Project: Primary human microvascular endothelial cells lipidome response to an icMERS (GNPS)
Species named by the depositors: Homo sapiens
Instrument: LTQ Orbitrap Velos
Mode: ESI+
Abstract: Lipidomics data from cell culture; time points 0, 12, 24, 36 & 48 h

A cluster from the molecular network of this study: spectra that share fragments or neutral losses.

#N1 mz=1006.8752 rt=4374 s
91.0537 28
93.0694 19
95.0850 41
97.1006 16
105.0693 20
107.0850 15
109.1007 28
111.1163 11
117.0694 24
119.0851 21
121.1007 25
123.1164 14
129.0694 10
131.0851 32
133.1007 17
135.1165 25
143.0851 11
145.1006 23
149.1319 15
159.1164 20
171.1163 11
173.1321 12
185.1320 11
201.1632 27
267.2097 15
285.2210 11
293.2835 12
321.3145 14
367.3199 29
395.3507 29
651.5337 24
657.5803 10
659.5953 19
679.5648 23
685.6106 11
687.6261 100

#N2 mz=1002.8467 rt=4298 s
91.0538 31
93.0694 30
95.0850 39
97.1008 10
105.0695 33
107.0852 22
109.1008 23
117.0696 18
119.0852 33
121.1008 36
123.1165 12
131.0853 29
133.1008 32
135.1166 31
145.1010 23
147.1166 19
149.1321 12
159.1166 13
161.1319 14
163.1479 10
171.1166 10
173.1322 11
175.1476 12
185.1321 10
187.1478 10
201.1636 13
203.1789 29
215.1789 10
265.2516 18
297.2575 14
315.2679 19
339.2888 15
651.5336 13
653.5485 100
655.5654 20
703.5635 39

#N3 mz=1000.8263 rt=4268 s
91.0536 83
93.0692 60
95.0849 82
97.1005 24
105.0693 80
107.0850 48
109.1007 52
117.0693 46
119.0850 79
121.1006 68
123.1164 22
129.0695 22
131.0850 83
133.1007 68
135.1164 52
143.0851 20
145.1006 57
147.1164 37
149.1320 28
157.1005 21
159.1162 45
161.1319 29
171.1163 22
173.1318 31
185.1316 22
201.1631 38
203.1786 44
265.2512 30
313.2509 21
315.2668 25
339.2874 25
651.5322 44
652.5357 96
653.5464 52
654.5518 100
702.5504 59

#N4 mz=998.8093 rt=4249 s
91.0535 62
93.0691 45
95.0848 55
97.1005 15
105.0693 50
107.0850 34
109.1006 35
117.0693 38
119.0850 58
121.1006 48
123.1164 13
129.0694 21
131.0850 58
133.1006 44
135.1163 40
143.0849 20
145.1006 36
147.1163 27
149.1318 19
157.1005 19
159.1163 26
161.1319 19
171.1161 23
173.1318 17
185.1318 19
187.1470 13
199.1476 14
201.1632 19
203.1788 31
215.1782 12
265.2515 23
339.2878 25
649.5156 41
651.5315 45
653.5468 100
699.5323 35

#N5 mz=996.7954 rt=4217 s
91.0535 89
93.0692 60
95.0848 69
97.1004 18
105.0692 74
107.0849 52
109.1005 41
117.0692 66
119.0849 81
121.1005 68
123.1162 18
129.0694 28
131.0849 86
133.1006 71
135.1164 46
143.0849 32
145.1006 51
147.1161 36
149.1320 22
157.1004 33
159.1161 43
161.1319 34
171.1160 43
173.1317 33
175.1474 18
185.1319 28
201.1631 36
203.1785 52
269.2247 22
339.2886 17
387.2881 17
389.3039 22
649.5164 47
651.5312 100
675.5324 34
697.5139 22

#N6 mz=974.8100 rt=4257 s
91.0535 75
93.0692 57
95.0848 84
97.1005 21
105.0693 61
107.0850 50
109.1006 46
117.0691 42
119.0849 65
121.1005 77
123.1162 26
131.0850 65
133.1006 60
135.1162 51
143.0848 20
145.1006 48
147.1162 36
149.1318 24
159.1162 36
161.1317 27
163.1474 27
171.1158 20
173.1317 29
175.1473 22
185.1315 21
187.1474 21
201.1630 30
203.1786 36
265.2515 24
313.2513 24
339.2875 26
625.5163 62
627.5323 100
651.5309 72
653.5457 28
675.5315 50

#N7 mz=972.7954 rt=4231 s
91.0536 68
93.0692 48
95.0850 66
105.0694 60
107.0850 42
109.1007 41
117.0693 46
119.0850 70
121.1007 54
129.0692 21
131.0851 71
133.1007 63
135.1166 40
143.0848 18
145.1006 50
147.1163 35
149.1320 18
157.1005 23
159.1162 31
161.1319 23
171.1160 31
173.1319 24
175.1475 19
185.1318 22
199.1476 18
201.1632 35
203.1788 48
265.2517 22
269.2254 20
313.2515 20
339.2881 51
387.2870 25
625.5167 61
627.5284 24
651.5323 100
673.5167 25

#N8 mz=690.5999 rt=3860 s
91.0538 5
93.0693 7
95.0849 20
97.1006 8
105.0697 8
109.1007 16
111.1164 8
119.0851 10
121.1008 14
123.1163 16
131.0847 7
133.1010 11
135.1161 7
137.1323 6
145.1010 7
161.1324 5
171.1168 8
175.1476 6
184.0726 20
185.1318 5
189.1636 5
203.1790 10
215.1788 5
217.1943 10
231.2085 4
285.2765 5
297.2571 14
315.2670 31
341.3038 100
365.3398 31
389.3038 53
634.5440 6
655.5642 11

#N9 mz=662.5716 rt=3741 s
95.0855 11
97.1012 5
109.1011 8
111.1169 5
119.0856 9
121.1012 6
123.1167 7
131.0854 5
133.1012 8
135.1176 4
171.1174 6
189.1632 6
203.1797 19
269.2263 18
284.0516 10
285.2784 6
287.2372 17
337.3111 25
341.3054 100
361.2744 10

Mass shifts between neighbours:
N6 - N7: 2.0146 (+H2)
N5 - N7: 24.0000 (+C2)
N4 - N7: 26.0139 (+C2H2)
N2 - N6: 28.0367 (+C2H4)
N1 - N6: 32.0652 (+C2H8)
N3 - N5: 4.0309 (+H4)
N2 - N8: 312.2468 (+C22H32O)
N8 - N9: 28.0283 (+C2H4)

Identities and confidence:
N7: triacylglycerol; TG 60:10; C63H102O6; [M+NH4]+.
N6: Level 3: TG 60:9 | C63H104O6 | [M+NH4]+.
N5: triacylglycerol; TG 62:12; C65H102O6; [M+NH4]+.
N4: [M+NH4]+ of TG 62:11, C65H104O6 (rule-based lipid annotation). Sum composition; the individual chains are not resolved.
N2: [M+NH4]+ of TG 62:9, C65H108O6 (rule-based lipid annotation).
N1: Level 3: TG 62:7 | C65H112O6 | [M+NH4]+.
N3: Lipid: TG 62:10 (C65H106O6, [M+NH4]+). Sum composition; the individual chains are not resolved.
N8: Head-group and chain ions give diacylglycerol: DG 18:0_22:4, C43H76O5, [M+NH4]+.
N9: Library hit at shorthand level: DG 18:0_20:4 | C41H72O5 | [M+NH4]+. Compound class: diacylglycerol.
